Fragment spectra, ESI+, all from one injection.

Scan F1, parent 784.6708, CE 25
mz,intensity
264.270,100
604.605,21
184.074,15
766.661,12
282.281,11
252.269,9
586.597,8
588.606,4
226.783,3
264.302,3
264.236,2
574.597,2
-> [M+H]+ of HexCer 18:1;O2/22:0, C46H89NO8 (rule-based lipid annotation). Double-bond positions are not determined. Eluted at 777 s.
Fragment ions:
- 282.281 C18H36NO+
- 586.597 C40H76NO+
- 766.661 C46H88NO7+ loss of H2O

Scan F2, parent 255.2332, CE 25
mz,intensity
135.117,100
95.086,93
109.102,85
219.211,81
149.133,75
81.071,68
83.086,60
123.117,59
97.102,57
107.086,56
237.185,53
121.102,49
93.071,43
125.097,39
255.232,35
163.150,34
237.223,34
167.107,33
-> The ion is C16H31O2+. (p = 0.99). Eluted at 779 s.
Fragment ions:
- 81.071 C6H9+
- 83.086 C6H11+
- 93.071 C7H9+
- 95.086 C7H11+
- 97.102 C7H13+
- 107.086 C8H11+
- 109.102 C8H13+
- 121.102 C9H13+
- 123.117 C9H15+
- 125.097 C8H13O+
- 135.117 C10H15+
- 237.223 C16H29O+ loss of H2O
- 255.232 C16H31O2+ precursor

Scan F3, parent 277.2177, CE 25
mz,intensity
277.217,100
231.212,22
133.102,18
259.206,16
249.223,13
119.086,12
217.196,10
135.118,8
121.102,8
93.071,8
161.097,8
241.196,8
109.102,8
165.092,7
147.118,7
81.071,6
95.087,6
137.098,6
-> The ion is C18H29O2+. (p = 1.00). Eluted at 780 s.
Fragment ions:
- 81.071 C6H9+
- 93.071 C7H9+
- 95.087 C7H11+
- 109.102 C8H13+
- 119.086 C9H11+
- 121.102 C9H13+
- 133.102 C10H13+
- 135.118 C10H15+
- 137.098 C9H13O+
- 147.118 C11H15+
- 161.097 C11H13O+
- 165.092 C10H13O2+
- 217.196 C16H25+ loss of C2H4O2
- 231.212 C17H27+ loss of CH2O2
- 241.196 C18H25+ loss of 2 H2O
- 249.223 C17H29O+ loss of CO
- 277.217 C18H29O2+ precursor

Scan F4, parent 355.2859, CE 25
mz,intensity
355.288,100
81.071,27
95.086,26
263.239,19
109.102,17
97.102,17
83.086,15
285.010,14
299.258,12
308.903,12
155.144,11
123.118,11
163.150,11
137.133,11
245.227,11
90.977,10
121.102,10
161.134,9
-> The ion is C21H39O4+. (p = 0.98). Eluted at 780 s.
Fragment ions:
- 81.071 C6H9+
- 83.086 C6H11+
- 95.086 C7H11+
- 97.102 C7H13+
- 109.102 C8H13+
- 121.102 C9H13+
- 123.118 C9H15+
- 137.133 C10H17+
- 155.144 C10H19O+
- 161.134 C12H17+
- 163.150 C12H19+
- 263.239 C18H31O+ loss of C3H8O3
- 355.288 C21H39O4+ precursor

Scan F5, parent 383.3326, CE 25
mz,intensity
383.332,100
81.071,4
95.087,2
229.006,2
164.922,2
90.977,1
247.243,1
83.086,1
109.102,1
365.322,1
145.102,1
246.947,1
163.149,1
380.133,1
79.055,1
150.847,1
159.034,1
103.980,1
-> The ion is C27H43O+. Class: Steroids and steroid derivatives. (p = 0.99). Eluted at 781 s.
Fragment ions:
- 79.055 C6H7+
- 81.071 C6H9+
- 83.086 C6H11+
- 95.087 C7H11+
- 109.102 C8H13+
- 145.102 C11H13+
- 163.149 C12H19+
- 365.322 C27H41+ loss of H2O
- 383.332 C27H43O+ precursor
Candidates, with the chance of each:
- 3,5-cholestadien-7-one, CC(C)CCCC(C)C1CCC2C3C(=O)C=C4C=CCCC4(C)C3CCC12C as [M+H]+ 0.20
- CC(C)CCCC(C)C1CCC2C3=CC=C4CC(=O)CCC4(C)C3CCC21C as [M+H]+ 0.12
- 7-Oxocholesterol, CC(C)CCCC(C)C1CCC2C3C(=O)C=C4CC(O)CCC4(C)C3CCC12C as [M+H-H2O]+ 0.06
- CC(C)CCCC(C)C1CCC2C3C(C=O)=C4C=CCCC4(C)C3CCC12C as [M+H]+ 0.05
- CC(C)CCCC(C)C1CCC2C3CC(=O)C4=CC=CCC4(C)C3CCC12C as [M+H]+ 0.03
- not listed 0.54

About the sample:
Species: Mus musculus
Mass spectrometer: Thermo Q Exactive Plus Orbitrap
Run details: genotype: wild type; treatment: high-fat diet; method: positive mode, reversed phase C18; material: liver; time: 16 weeks; chromatography: Reversed phase; ACQUITY UPLC CSH C18 (100 x 2.1mm,1.7um)
Dataset: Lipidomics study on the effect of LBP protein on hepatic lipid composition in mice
